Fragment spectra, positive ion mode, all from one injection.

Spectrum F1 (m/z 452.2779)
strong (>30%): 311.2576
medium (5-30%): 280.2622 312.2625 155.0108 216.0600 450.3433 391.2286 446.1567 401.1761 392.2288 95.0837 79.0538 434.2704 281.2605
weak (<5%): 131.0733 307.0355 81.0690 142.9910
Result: Level 3: LPE 16:1 | C21H42NO7P | [M+H]+. Retention 4.4 min.
Peak assignments: 79.0538 = C6H7+; 81.0690 = C6H9+; 280.2622 = C18H34NO+; 311.2576 = C19H35O3+

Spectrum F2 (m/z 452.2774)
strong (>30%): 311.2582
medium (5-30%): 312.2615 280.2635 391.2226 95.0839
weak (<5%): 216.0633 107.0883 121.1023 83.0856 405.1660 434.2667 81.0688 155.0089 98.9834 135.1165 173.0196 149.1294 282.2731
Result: Lipid: LPE 16:1 (C21H42NO7P, [M+H]+). Retention 4.4 min.
Peak assignments: 391.2226 = C19H36O6P+ loss of C2H7NO

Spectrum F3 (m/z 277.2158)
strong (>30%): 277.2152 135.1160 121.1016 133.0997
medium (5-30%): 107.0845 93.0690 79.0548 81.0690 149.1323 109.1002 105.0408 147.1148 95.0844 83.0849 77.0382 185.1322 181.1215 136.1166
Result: Composition C18H29O2+; not identified further. (p = 1.00). Retention 4.4 min.
Peak assignments: 77.0382 = C6H5+; 79.0548 = C6H7+; 81.0690 = C6H9+; 83.0849 = C6H11+; 93.0690 = C7H9+; 95.0844 = C7H11+; 107.0845 = C8H11+; 109.1002 = C8H13+; 121.1016 = C9H13+; 133.0997 = C10H13+; 135.1160 = C10H15+; 149.1323 = C11H17+; 181.1215 = C11H17O2+ loss of C7H12; 277.2152 = C18H29O2+ precursor

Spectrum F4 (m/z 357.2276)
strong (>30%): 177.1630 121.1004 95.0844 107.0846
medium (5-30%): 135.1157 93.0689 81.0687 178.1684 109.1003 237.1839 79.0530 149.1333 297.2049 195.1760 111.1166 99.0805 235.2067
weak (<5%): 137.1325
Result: Ion C19H33O6+, likely [M+H]+ of C19H32O6; structure open. (p = 0.97). Retention 4.5 min.
Peak assignments: 79.0530 = C6H7+; 81.0687 = C6H9+; 93.0689 = C7H9+; 95.0844 = C7H11+; 99.0805 = C6H11O+; 107.0846 = C8H11+; 109.1003 = C8H13+; 111.1166 = C8H15+; 121.1004 = C9H13+; 135.1157 = C10H15+; 137.1325 = C10H17+; 177.1630 = C13H21+; 237.1839 = C15H25O2+; 297.2049 = C17H29O4+ loss of C2H4O2

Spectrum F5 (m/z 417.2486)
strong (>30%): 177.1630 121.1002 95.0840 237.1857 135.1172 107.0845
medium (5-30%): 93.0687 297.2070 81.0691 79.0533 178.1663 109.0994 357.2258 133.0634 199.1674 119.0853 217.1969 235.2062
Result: Ion C21H37O8+, likely [M+H]+ of C21H36O8; structure open. Class: Carboxylic acids and derivatives. (p = 0.98). Retention 4.5 min.
Peak assignments: 79.0533 = C6H7+; 81.0691 = C6H9+; 93.0687 = C7H9+; 107.0845 = C8H11+; 119.0853 = C9H11+; 121.1002 = C9H13+; 133.0634 = C9H9O+; 135.1172 = C10H15+; 177.1630 = C13H21+; 199.1674 = C12H23O2+; 357.2258 = C19H33O6+ loss of C2H4O2

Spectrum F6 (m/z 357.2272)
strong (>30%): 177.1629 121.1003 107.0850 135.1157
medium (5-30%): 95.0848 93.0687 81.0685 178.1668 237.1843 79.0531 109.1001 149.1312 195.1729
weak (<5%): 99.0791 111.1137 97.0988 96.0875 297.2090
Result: Ion C19H33O6+, likely [M+H]+ of C19H32O6; structure open. (p = 0.97). Retention 4.5 min.
Peak assignments: 79.0531 = C6H7+; 81.0685 = C6H9+; 93.0687 = C7H9+; 95.0848 = C7H11+; 99.0791 = C6H11O+; 107.0850 = C8H11+; 109.1001 = C8H13+; 121.1003 = C9H13+; 135.1157 = C10H15+; 149.1312 = C11H17+; 177.1629 = C13H21+; 195.1729 = C13H23O+; 237.1843 = C15H25O2+

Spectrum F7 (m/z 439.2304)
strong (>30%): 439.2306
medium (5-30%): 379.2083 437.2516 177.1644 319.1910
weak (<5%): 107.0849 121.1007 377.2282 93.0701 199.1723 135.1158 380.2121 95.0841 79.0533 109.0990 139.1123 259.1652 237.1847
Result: Ion C21H36NaO8+, likely [M+Na]+ of C21H36O8; structure open. Class: Carboxylic acids and derivatives. (p = 0.97). Retention 4.6 min.
Peak assignments: 79.0533 = C6H7+; 93.0701 = C7H9+; 95.0841 = C7H11+; 107.0849 = C8H11+; 121.1007 = C9H13+; 135.1158 = C10H15+; 237.1847 = C15H25O2+; 259.1652 = C15H24NaO2+; 377.2282 = C20H34NaO5+ loss of CH2O3; 379.2083 = C19H32NaO6+ loss of C2H4O2; 439.2306 = C21H36NaO8+ precursor

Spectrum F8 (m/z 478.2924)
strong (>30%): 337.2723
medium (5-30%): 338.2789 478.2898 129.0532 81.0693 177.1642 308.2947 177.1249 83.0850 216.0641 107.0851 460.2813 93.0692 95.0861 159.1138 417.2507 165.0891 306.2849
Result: [M+H]+ of LPE 18:2, C23H44NO7P (rule-based lipid annotation). Retention 4.6 min.
Peak assignments: 81.0693 = C6H9+; 83.0850 = C6H11+; 93.0692 = C7H9+; 95.0861 = C7H11+; 107.0851 = C8H11+; 129.0532 = C6H9O3+; 216.0641 = C12H10NO3+; 337.2723 = C21H37O3+; 338.2789 = C17H41NO3P+; 460.2813 = C23H43NO6P+ loss of H2O; 478.2898 = C23H45NO7P+ precursor

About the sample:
Organism or sample type: Homo sapiens
Mass spectrometer: maXis
Extract: 90% ethanol
Material: feces (swab extract)
Study: AMG 500 09202016
